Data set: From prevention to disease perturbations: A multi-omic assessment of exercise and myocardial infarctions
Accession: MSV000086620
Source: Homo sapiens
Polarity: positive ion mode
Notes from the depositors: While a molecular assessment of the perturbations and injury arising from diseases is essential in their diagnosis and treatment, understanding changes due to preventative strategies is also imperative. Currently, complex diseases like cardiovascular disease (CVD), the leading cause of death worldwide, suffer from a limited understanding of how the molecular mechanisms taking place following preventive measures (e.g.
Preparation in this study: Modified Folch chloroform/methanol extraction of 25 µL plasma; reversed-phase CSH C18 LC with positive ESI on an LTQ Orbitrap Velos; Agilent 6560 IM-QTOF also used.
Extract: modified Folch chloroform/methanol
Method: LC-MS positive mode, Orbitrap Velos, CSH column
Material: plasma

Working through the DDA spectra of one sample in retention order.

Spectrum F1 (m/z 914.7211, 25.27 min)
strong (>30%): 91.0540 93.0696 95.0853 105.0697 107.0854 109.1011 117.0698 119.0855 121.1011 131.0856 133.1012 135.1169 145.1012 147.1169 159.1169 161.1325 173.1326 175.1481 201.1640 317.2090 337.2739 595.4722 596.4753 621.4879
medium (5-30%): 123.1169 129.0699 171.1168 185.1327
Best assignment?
Level 3: TG 56:11 | C59H92O6 | [M+NH4]+.
Assigned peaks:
m/z 621.4879 C41H65O4+
m/z 595.4722 C39H63O4+
m/z 337.2739 C21H37O3+
m/z 201.1640 C15H21+
m/z 185.1327 C14H17+
m/z 175.1481 C13H19+
m/z 173.1326 C13H17+
m/z 171.1168 C13H15+
m/z 161.1325 C12H17+
m/z 159.1169 C12H15+
m/z 147.1169 C11H15+
m/z 145.1012 C11H13+
m/z 135.1169 C10H15+
m/z 133.1012 C10H13+
m/z 131.0856 C10H11+
m/z 129.0699 C10H9+
m/z 123.1169 C9H15+
m/z 121.1011 C9H13+
m/z 119.0855 C9H11+
m/z 117.0698 C9H9+
m/z 109.1011 C8H13+
m/z 107.0854 C8H11+
m/z 105.0697 C8H9+
m/z 95.0853 C7H11+
m/z 93.0696 C7H9+
m/z 91.0540 C7H7+

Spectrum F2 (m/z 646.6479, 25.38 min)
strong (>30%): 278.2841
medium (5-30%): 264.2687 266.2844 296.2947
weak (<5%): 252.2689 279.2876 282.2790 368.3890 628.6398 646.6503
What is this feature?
Ion formula C43H84NO2+; adduct and structure open. Likely class: Sphingolipids.
Assigned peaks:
m/z 646.6503 precursor
m/z 296.2947 C19H38NO+
m/z 282.2790 C18H36NO+
m/z 278.2841 C19H36N+
m/z 266.2844 C18H36N+
m/z 264.2687 C18H34N+

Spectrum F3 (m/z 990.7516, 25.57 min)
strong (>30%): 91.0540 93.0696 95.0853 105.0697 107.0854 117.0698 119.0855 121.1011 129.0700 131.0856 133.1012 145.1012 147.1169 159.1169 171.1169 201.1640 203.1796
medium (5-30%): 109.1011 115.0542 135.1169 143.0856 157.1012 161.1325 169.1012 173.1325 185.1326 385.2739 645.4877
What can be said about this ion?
Ion C65H100NO6+, likely [M+NH4]+ of C65H96O6; structure open. Likely class: Glycerolipids.
Assigned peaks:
m/z 645.4877 C43H65O4+
m/z 385.2739 C25H37O3+
m/z 203.1796 C15H23+
m/z 201.1640 C15H21+
m/z 185.1326 C14H17+
m/z 173.1325 C13H17+
m/z 171.1169 C13H15+
m/z 169.1012 C13H13+
m/z 161.1325 C12H17+
m/z 159.1169 C12H15+
m/z 157.1012 C12H13+
m/z 147.1169 C11H15+
m/z 145.1012 C11H13+
m/z 143.0856 C11H11+
m/z 135.1169 C10H15+
m/z 133.1012 C10H13+
m/z 131.0856 C10H11+
m/z 129.0700 C10H9+
m/z 121.1011 C9H13+
m/z 119.0855 C9H11+
m/z 117.0698 C9H9+
m/z 115.0542 C9H7+
m/z 109.1011 C8H13+
m/z 107.0854 C8H11+
m/z 105.0697 C8H9+
m/z 95.0853 C7H11+
m/z 93.0696 C7H9+
m/z 91.0540 C7H7+

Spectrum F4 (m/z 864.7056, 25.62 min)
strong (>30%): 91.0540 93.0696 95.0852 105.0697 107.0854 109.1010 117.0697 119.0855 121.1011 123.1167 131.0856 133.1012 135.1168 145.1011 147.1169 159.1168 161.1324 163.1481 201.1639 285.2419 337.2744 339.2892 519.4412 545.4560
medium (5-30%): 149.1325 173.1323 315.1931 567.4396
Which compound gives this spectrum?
triacylglycerol; TG 52:8; C55H90O6; [M+NH4]+. Only the total of carbons and double bonds is known.
Assigned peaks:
m/z 567.4396 C37H59O4+
m/z 545.4560 C35H61O4+
m/z 519.4412 C33H59O4+
m/z 339.2892 C21H39O3+
m/z 337.2744 C21H37O3+
m/z 285.2419 C17H33O3+
m/z 201.1639 C15H21+
m/z 173.1323 C13H17+
m/z 163.1481 C12H19+
m/z 161.1324 C12H17+
m/z 159.1168 C12H15+
m/z 149.1325 C11H17+
m/z 147.1169 C11H15+
m/z 145.1011 C11H13+
m/z 135.1168 C10H15+
m/z 133.1012 C10H13+
m/z 131.0856 C10H11+
m/z 123.1167 C9H15+
m/z 121.1011 C9H13+
m/z 119.0855 C9H11+
m/z 117.0697 C9H9+
m/z 109.1010 C8H13+
m/z 107.0854 C8H11+
m/z 105.0697 C8H9+
m/z 95.0852 C7H11+
m/z 93.0696 C7H9+
m/z 91.0540 C7H7+

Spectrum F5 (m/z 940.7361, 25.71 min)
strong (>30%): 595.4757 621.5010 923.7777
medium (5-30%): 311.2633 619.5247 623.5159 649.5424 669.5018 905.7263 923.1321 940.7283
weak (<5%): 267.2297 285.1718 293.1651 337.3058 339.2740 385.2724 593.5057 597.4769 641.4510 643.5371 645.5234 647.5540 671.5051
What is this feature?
Ion formula C61H98NO6+; adduct and structure open. Likely class: Glycerolipids.
Assigned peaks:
m/z 940.7283 precursor
m/z 649.5424 C43H71NO3+•
m/z 647.5540 C48H71+
m/z 645.5234 C44H69O3+
m/z 623.5159 C45H67O+
m/z 621.5010 C45H65O+
m/z 619.5247 C46H67+
m/z 595.4757 C42H61NO+•
